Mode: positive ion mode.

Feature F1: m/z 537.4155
S [> 30 %]:
95.086 [C7H11+] / 81.070 [C6H9+] / 67.055 [C5H7+] / 109.101 [C8H13+] / 121.101 / 93.070 [C7H9+] / 69.070 [C5H9+] / 107.086 [C8H11+] / 123.117 [C9H15+]
M [5–30 %]:
119.086 [C9H11+] / 501.394 [C32H53O4+ (loss of 2 H2O)] / 83.086 [C6H11+] / 133.101 / 97.101 [C7H13+] / 135.117 / 131.086 [C10H11+] / 145.101 [C11H13+] / 55.055 [C4H7+] / 79.054 [C6H7+] / 163.148 [C12H19+] / 279.232 [C18H31O2+] / 149.133 [C11H17+] / 147.117 / 71.086 [C5H11+] / 105.070 [C8H9+] / 161.133 [C12H17+] / 159.117 [C12H15+] / 101.060 [C5H9O2+] / 149.096 [C10H13O+] / 137.133 [C10H17+] / 85.101 [C6H13+] / 187.148 [C14H19+] / 57.070 [C4H9+] / 99.081 [C6H11O+] / 139.112 [C9H15O+] / 223.169 [C14H23O2+]
Result: Level 4: C32H56O6 | [M+H]+. RT 5.6 min.

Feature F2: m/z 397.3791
S [> 30 %]:
159.149 [C8H19N2O+] / 86.097 [C5H12N+] / 142.123 [C8H16NO+] / 397.379 [C24H49N2O2+ precursor]
M [5–30 %]:
341.353 [C21H45N2O+ (loss of C3H4O)] / 324.326 [C21H42NO+ (loss of C3H7NO)] / 86.060 [C4H8NO+]
W [≤ 5 %]:
145.134 / 69.070 / 95.086 / 81.070 / 160.153 / 71.086 / 103.123 / 57.070 / 128.107
Result: Ion C24H49N2O2+, likely [M+H]+ of C24H48N2O2; structure open. Confidence 0.97. RT 5.6 min.
Possible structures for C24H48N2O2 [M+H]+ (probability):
- CCCCCCCCCCCCCCCC(=O)NCCCCCNC(=O)CC (in silico), p=13%
- something else, p=87%

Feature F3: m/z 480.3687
S [> 30 %]:
445.332 [C28H45O4+ (loss of H2O + NH3)] / 81.070 [C6H9+] / 101.060 [C5H9O2+] / 95.086 [C7H11+] / 111.044 [C6H7O2+] / 93.070 [C7H9+] / 121.101 / 107.086 [C8H11+] / 109.101 [C8H13+] / 163.148 [C12H19+] / 67.055 [C5H7+] / 223.170 [C14H23O2+] / 129.055 [C6H9O3+] / 427.321 [C28H43O3+ (loss of 2 H2O + NH3)] / 205.159 [C14H21O+] / 409.310 [C28H41O2+ (loss of H9NO3)] / 187.148 [C14H19+] / 69.070 [C5H9+] / 161.133 [C12H17+] / 119.086 [C9H11+] / 55.055 [C4H7+] / 133.101 / 221.154 [C14H21O2+] / 463.343 [C28H47O5+ (loss of NH3)] / 131.086 [C10H11+] / 149.096 [C10H13O+] / 135.117
M [5–30 %]:
135.081 [C9H11O+] / 177.164 [C13H21+] / 83.049 [C5H7O+] / 145.101 [C11H13+] / 105.070 [C8H9+] / 83.086 [C6H11+] / 147.117 / 175.148 [C13H19+] / 123.117 [C9H15+]
Result: Precursor ion composition C28H50NO5+; no structure assigned. RT 5.7 min.

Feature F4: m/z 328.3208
S [> 30 %]:
268.300 [C18H38N+ (loss of C2H4O2)] / 310.310 [C20H40NO+ (loss of H2O)] / 60.045 [C2H6NO+]
M [5–30 %]:
97.101 [C7H13+] / 69.070 [C5H9+] / 83.086 [C6H11+] / 328.321 [C20H42NO2+ precursor] / 90.092 / 72.081 / 111.117 [C8H15+] / 57.070 [C4H9+] / 269.303 / 71.086 [C5H11+]
W [≤ 5 %]:
86.060 / 55.055 [C4H7+] / 95.086 / 311.314 / 81.070 / 85.101 [C6H13+] / 85.076 / 125.133 [C9H17+] / 109.101
Result: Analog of N-(10-hydroxy-10-methylundecyl)acetamide (CC(=O)NCCCCCCCCCC(C)(C)O); mass difference +84.0939, +C6H12. (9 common, 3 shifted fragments) So [M+H]+ of C20H41NO2. Treat the relationship as a lead only. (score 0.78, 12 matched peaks). RT 5.7 min.

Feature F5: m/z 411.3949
S [> 30 %]:
86.097 [C5H12N+] / 173.165 [C9H21N2O+] / 411.396 [C25H51N2O2+ precursor] / 156.139 [C9H18NO+] / 341.353 [C21H45N2O+ (loss of C4H6O)]
M [5–30 %]:
324.326 [C21H42NO+ (loss of C4H9NO)] / 130.069 / 159.149 [C8H19N2O+] / 81.070 [C6H9+] / 69.070 [C5H9+] / 103.123 [C5H15N2+] / 109.101 [C8H13+] / 95.086 [C7H11+]
W [≤ 5 %]:
100.076 [C5H10NO+] / 133.101 / 57.070 / 174.169 / 142.123 / 83.086 / 342.357 / 71.086 / 141.127 / 123.117 / 107.086 / 121.101 / 93.070 / 67.055 / 169.123 / 189.164
Result: Ion C25H51N2O2+, likely [M+H]+ of C25H50N2O2; structure open. Likely class: Fatty Acyls. Confidence 0.99. RT 5.7 min.
Possible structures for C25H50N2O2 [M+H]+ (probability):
- CCCCCCCCCCCCCCCC(=O)NCCCCCNC(=O)CCC (in silico), p=20%
- something else, p=80%

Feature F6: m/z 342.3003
S [> 30 %]:
76.040 [C2H6NO2+] / 74.060 [C3H8NO+]
M [5–30 %]:
95.086 [C7H11+] / 57.070 [C4H9+] / 81.070 [C6H9+] / 71.086 [C5H11+] / 279.232 [C18H31O2+ (loss of C2H9NO)] / 109.101 [C8H13+] / 97.101 [C7H13+] / 83.086 [C6H11+] / 85.101 [C6H13+] / 86.097 [C5H12N+] / 67.055 [C5H7+] / 69.070 [C5H9+] / 123.117 [C9H15+] / 324.327 / 282.278 / 107.086 [C8H11+]
W [≤ 5 %]:
125.096 [C8H13O+] / 261.222 [C18H29O+ (loss of C2H11NO2)] / 111.117 [C8H15+] / 137.133 [C10H17+] / 55.055 [C4H7+] / 93.070 [C7H9+] / 135.117 / 121.101 / 104.107 [C5H14NO+] / 79.054 [C6H7+] / 267.268 [C18H35O+ (loss of C2H5NO2)] / 325.273 [C20H37O3+ (loss of NH3)] / 145.101 / 153.128 [C10H17O+ (loss of C10H23NO2)]
Result: Level 2: N-Stearoylglycine | C20H39NO3 | [M+H]+ | CCCCCCCCCCCCCCCCCC(=O)NCC(=O)O Branching and double-bond position are not determined by this spectrum. Compound class: Organic acids and derivatives > Carboxylic acids and derivatives. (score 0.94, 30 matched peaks). RT 5.7 min.

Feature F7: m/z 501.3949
S [> 30 %]:
501.395 [C32H53O4+ precursor] / 95.086 [C7H11+] / 81.070 [C6H9+]
M [5–30 %]:
67.055 [C5H7+] / 109.101 [C8H13+] / 69.070 [C5H9+] / 119.086 [C9H11+] / 93.070 [C7H9+] / 465.374 [C32H49O2+ (loss of 2 H2O)] / 107.086 [C8H11+] / 83.086 [C6H11+] / 145.101 [C11H13+] / 121.101 / 483.387 [C32H51O3+ (loss of H2O)] / 161.133 [C12H17+] / 135.117 / 133.102 / 123.117 [C9H15+] / 105.070 [C8H9+] / 131.086 [C10H11+] / 147.117 / 175.148 [C13H19+] / 79.054 [C6H7+] / 97.101 [C7H13+] / 187.148 [C14H19+] / 55.055 [C4H7+] / 57.070 [C4H9+] / 159.117 [C12H15+] / 149.133 [C11H17+] / 149.096 [C10H13O+] / 201.163 [C15H21+] / 137.133 [C10H17+] / 447.350 [C28H47O4+ (loss of C4H6)] / 91.054 [C7H7+] / 173.133 [C13H17+] / 183.116 [C14H15+]
Result: Ion formula C32H53O4+; adduct and structure open. Confidence 0.97. RT 5.7 min.

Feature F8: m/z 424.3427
S [> 30 %]:
86.097 / 187.181 / 95.086 [C7H11+] / 81.070 [C6H9+] / 121.101 / 163.148 [C12H19+] / 107.086 [C8H11+] / 341.354 / 109.101 [C8H13+] / 170.154 [C10H20NO+] / 93.070 [C7H9+]
M [5–30 %]:
135.117 / 123.117 [C9H15+] / 161.133 [C12H17+] / 149.132 [C11H17+] / 89.060 / 305.248 [C20H33O2+ (loss of C5H13NO2)] / 57.070 [C4H9+] / 119.086 [C9H11+] / 69.070 [C5H9+] / 165.091 [C10H13O2+] / 324.326 [C21H42NO+ (loss of C4H4O3)] / 83.086 [C6H11+] / 71.086 [C5H11+] / 149.096 [C10H13O+] / 73.029 [C3H5O2+] / 133.101 / 287.237 / 147.117 / 175.148 [C13H19+] / 133.086 / 105.070 [C8H9+] / 159.117 [C12H15+] / 167.107 [C10H15O2+] / 191.179 [C14H23+] / 85.101 [C6H13+]
Result: Ion formula C25H46NO4+; adduct and structure open. Confidence 0.99. RT 5.7 min.

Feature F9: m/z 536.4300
S [> 30 %]:
81.070 [C6H9+] / 95.086 [C7H11+] / 67.055 [C5H7+] / 109.101 [C8H13+] / 93.070 [C7H9+] / 121.101 / 69.070 [C5H9+] / 107.086 [C8H11+] / 135.117 / 501.395 / 133.101 / 83.086 [C6H11+] / 119.086 [C9H11+] / 123.117 [C9H15+] / 145.101 [C11H13+] / 105.070 [C8H9+] / 147.117
M [5–30 %]:
97.101 / 131.086 [C10H11+] / 55.055 [C4H7+] / 71.086 / 161.133 [C12H17+] / 149.133 [C11H17+] / 163.148 [C12H19+] / 159.117 [C12H15+] / 79.055 [C6H7+] / 137.133 [C10H17+] / 175.149 [C13H19+] / 173.133 [C13H17+] / 279.232 / 101.060 / 447.349 / 187.148 [C14H19+] / 99.081 / 135.081 / 111.044
Result: Level 3: related to the [M+NH4]+ ion of alisol A 24-acetate, CC(=O)OC(C(O)CC(C)C1=C2CC(O)C3C4(C)CCC(=O)C(C)(C)C4CCC3(C)C2(C)CC1)C(C)(C)O, with +H2 -O (-13.9793 Da). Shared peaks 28, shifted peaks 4. Likely C32H54O5, observed as [M+NH4]+. The formula is firmer than the structure. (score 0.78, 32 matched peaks). RT 5.8 min.

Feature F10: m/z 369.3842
S [> 30 %]:
369.385 [C23H49N2O+ precursor] / 86.097 [C5H12N+]
M [5–30 %]:
352.358 [C23H46NO+ (loss of NH3)] / 103.123 [C5H15N2+]
W [≤ 5 %]:
69.070 [C5H9+] / 57.070 / 71.086 / 95.086 / 81.070 / 85.101 / 109.101 / 83.086
Result: Ion C23H49N2O+, likely [M+H]+ of C23H48N2O; structure open. Likely class: Fatty Acyls. Confidence 0.99. RT 5.8 min.
Possible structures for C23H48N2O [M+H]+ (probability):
- N-(5-aminopentyl)octadecanamide, CCCCCCCCCCCCCCCCCC(=O)NCCCCCN (in silico), p=12%
- something else, p=88%

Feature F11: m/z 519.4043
S [> 30 %]:
81.070 [C6H9+] / 95.086 [C7H11+] / 67.055 [C5H7+] / 101.060 [C5H9O2+] / 111.044 [C6H7O2+] / 109.101 [C8H13+] / 129.055 [C6H9O3+] / 121.101 / 93.070 [C7H9+] / 501.393 [C32H53O4+ (loss of H2O)] / 55.055 [C4H7+] / 69.070 [C5H9+] / 123.117 [C9H15+]
M [5–30 %]:
107.086 [C8H11+] / 279.232 [C18H31O2+] / 135.117 / 83.086 [C6H11+] / 83.049 [C5H7O+] / 133.101 / 137.133 [C10H17+] / 119.086 [C9H11+] / 519.408 [C32H55O5+ precursor] / 149.133 [C11H17+] / 131.086 [C10H11+] / 97.101 [C7H13+] / 145.101 [C11H13+] / 147.117 / 105.070 [C8H9+] / 163.149 [C12H19+] / 161.133 [C12H17+] / 447.348 [C28H47O4+ (loss of C4H8O)] / 173.133 [C13H17+] / 71.086 [C5H11+] / 79.055 [C6H7+] / 159.117 [C12H15+] / 147.066 [C6H11O4+]
Result: Ion formula probably C32H55O5+. This ion alone may not settle the call. Confidence 0.80. RT 5.9 min.

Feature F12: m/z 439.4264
S [> 30 %]:
173.165 [C9H21N2O+] / 86.097 [C5H12N+] / 439.426 [C27H55N2O2+ precursor] / 156.139 [C9H18NO+] / 87.044 [C4H7O2+] / 369.385 [C23H49N2O+ (loss of C4H6O)]
M [5–30 %]:
352.358 [C23H46NO+ (loss of C4H9NO)] / 103.123 [C5H15N2+] / 59.050 [C3H7O+]
W [≤ 5 %]:
95.086 [C7H11+] / 100.076 [C5H10NO+] / 57.071 [C4H9+] / 69.070 [C5H9+] / 109.101 [C8H13+] / 81.070 / 174.168 / 370.388 / 183.042 / 85.029 / 71.086 / 121.101 / 85.101 / 107.086
Result: Ion C27H55N2O2+, likely [M+H]+ of C27H54N2O2; structure open. Likely class: Fatty Acyls. Confidence 0.99. RT 5.9 min.
Possible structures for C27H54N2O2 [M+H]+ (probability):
- CCCCCCCCCCCCCCCCCC(=O)NCCCCCNC(=O)CCC (in silico), p=20%
- something else, p=80%

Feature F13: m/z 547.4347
S [> 30 %]:
81.070 [C6H9+] / 95.086 [C7H11+] / 67.055 [C5H7+] / 69.070 [C5H9+] / 107.086 [C8H11+] / 109.101 [C8H13+] / 125.096 [C8H13O+] / 121.101 / 93.070 [C7H9+] / 97.101 [C7H13+] / 227.128 [C12H19O4+] / 83.086 [C6H11+] / 71.086 [C5H11+] / 529.427 [C34H57O4+ (loss of H2O)] / 133.101 / 135.117 / 143.070 [C7H11O3+]
M [5–30 %]:
161.133 [C12H17+] / 123.117 [C9H15+] / 131.086 [C10H11+] / 57.070 [C4H9+] / 147.117 / 145.102 [C11H13+] / 189.113 [C9H17O4+] / 119.086 [C9H11+] / 245.138 [C12H21O5+] / 511.402 / 79.055 [C6H7+] / 173.132 [C13H17+] / 159.117 [C12H15+] / 447.350 [C28H47O4+ (loss of C6H12O)] / 55.055 [C4H7+] / 149.132 [C11H17+] / 105.070 [C8H9+] / 163.149 [C12H19+] / 99.081 [C6H11O+]
Result: Level 4: C34H59O5+. RT 6.0 min.

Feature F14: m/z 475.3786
S [> 30 %]:
475.377 [C30H51O4+ precursor]
M [5–30 %]:
81.070 [C6H9+] / 93.070 [C7H9+] / 95.086 [C7H11+] / 121.101 / 107.086 [C8H11+] / 119.086 [C9H11+] / 457.369 [C30H49O3+ (loss of H2O)] / 67.055 [C5H7+] / 109.101 [C8H13+] / 105.070 [C8H9+] / 135.117 / 133.101 / 69.070 [C5H9+] / 83.086 [C6H11+] / 131.086 [C10H11+] / 439.358 [C30H47O2+ (loss of 2 H2O)] / 145.101 [C11H13+] / 79.054 [C6H7+] / 149.133 [C11H17+] / 175.149 [C13H19+] / 185.133 [C14H17+] / 147.117 / 55.055 / 159.117 [C12H15+] / 97.101 / 161.133 [C12H17+] / 173.133 [C13H17+] / 171.117 [C13H15+] / 123.117 [C9H15+] / 333.280 / 157.102 [C12H13+] / 109.076 / 91.054 [C7H7+] / 319.262 / 187.148 [C14H19+]
Result: Level 3: related to the [M+H-H2O]+ ion of Panaxatriol, CC1(C)CCCC(C)(C2CCC3(C)C2C(O)CC2C4(C)CCC(O)C(C)(C)C4C(O)CC23C)O1, with +O (+15.9949 Da). 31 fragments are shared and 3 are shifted. Ion formula C30H51O4+. Suggests an extra oxygen (hydroxylated or oxidized form). Treat the relationship as a lead only. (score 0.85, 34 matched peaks). RT 6.0 min.

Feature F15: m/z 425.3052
S [> 30 %]:
81.070 [C6H9+] / 95.086 [C7H11+] / 167.071 [C9H11O3+] / 109.101 [C8H13+]
M [5–30 %]:
121.101 / 69.070 [C5H9+] / 107.086 [C8H11+] / 135.117 / 123.117 [C9H15+] / 149.133 [C11H17+] / 93.070 [C7H9+] / 137.133 [C10H17+] / 147.117 / 83.086 [C6H11+] / 141.055 [C7H9O3+] / 119.086 [C9H11+] / 133.101 / 207.102 [C12H15O3+] / 139.076 [C8H11O2+] / 67.055 [C5H7+] / 161.133 [C12H17+] / 189.164 [C14H21+] / 203.180 [C15H23+] / 163.148 [C12H19+] / 165.055 [C9H9O3+] / 105.070 [C8H9+] / 175.149 [C13H19+] / 159.117 [C12H15+] / 177.164 [C13H21+] / 97.101 [C7H13+] / 121.065 [C8H9O+] / 137.060 [C8H9O2+] / 191.180 [C14H23+]
W [≤ 5 %]:
145.101 [C11H13+] / 57.070 [C4H9+] / 187.149 [C14H19+]
Result: Ion C28H41O3+, likely [M+H]+ of C28H40O3; structure open. Likely class: Prenol lipids. Confidence 0.91. RT 6.0 min.
Possible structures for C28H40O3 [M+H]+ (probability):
- COC1=CC(=O)C(C)=C(CC=C(C)CCC=C(C)CCC=C(C)CCC=C(C)C)C1=O, p=45%
- COC1=CC(=O)C(CC=C(C)CCC=C(C)CCC=C(C)CCC=C(C)C)=C(C)C1=O (in silico), p=3%
- something else, p=52%

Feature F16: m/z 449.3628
S [> 30 %]:
403.358 [C27H47O2+ (loss of CH2O2)] / 431.353 [C28H47O3+ (loss of H2O)] / 449.363 [C28H49O4+ precursor] / 125.060 [C7H9O2+] / 57.070 [C4H9+] / 99.044 [C5H7O2+] / 95.086 [C7H11+] / 71.086 [C5H11+]
M [5–30 %]:
113.060 [C6H9O2+] / 163.076 [C10H11O2+] / 69.070 [C5H9+] / 83.086 [C6H11+] / 81.070 [C6H9+] / 97.101 [C7H13+] / 85.101 [C6H13+] / 109.101 [C8H13+] / 413.342 [C28H45O2+ (loss of 2 H2O)] / 389.343 [C26H45O2+ (loss of C2H4O2)] / 105.070 [C8H9+] / 301.288 [C22H37+ (loss of C6H12O4)] / 111.117 [C8H15+] / 111.044 [C6H7O2+] / 123.117 [C9H15+] / 119.086 [C9H11+] / 151.076 [C9H11O2+] / 123.081 [C8H11O+] / 109.065 [C7H9O+] / 404.361 / 153.055 [C8H9O3+] / 319.300 [C22H39O+ (loss of C6H10O3)] / 133.101 / 147.117 / 121.101 / 179.107 [C11H15O2+] / 67.055 [C5H7+] / 137.060 [C8H9O2+]
Result: Ion formula C28H49O4+; adduct and structure open. Confidence 0.94. RT 6.0 min.

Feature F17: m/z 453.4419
S [> 30 %]:
86.097 [C5H12N+] / 187.181 [C10H23N2O+] / 453.442 [C28H57N2O2+ precursor] / 369.385 [C23H49N2O+ (loss of C5H8O)] / 170.154 [C10H20NO+]
M [5–30 %]:
352.358 [C23H46NO+ (loss of C5H11NO)] / 103.123 [C5H15N2+] / 183.042
W [≤ 5 %]:
81.070 [C6H9+] / 57.070 [C4H9+] / 114.092 [C6H12NO+] / 71.086 [C5H11+] / 69.070 / 327.289 / 155.010 / 95.086 / 370.387 / 188.184 / 85.065 / 109.101 / 83.086 / 97.101 / 85.029 / 85.102
Result: Ion C28H57N2O2+, likely [M+H]+ of C28H56N2O2; structure open. Likely class: Fatty Acyls. Confidence 1.00. RT 6.0 min.

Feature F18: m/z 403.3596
S [> 30 %]:
403.359 [C27H47O2+ precursor] / 93.070 [C7H9+]
M [5–30 %]:
81.070 [C6H9+] / 95.086 [C7H11+] / 69.070 [C5H9+] / 121.101 / 109.101 [C8H13+] / 67.055 [C5H7+] / 83.086 [C6H11+] / 135.117 / 107.086 [C8H11+] / 97.101 [C7H13+] / 163.148 [C12H19+] / 319.265 [C21H35O2+ (loss of C6H12)] / 57.071 [C4H9+] / 55.055 [C4H7+] / 105.070 [C8H9+] / 123.117 [C9H15+] / 161.133 [C12H17+] / 71.086 [C5H11+] / 177.164 [C13H21+] / 147.117 / 175.149 [C13H19+] / 149.133 [C11H17+] / 119.086 [C9H11+]
W [≤ 5 %]:
79.055 [C6H7+] / 191.180 [C14H23+] / 133.102 / 189.164 [C14H21+] / 111.117 [C8H15+] / 291.233 [C19H31O2+ (loss of C8H16)] / 151.148 [C11H19+] / 85.101 [C6H13+] / 305.248 [C20H33O2+ (loss of C7H14)] / 333.279 [C22H37O2+ (loss of C5H10)] / 173.133 [C13H17+]
Result: Ion formula C27H47O2+; adduct and structure open. Confidence 1.00. RT 6.1 min.

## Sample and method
MS platform: Q Exactive
Method: C18 positive ESI, Q Exactive
Run type: blank
Dataset: Amerindians UrbanizationGradient
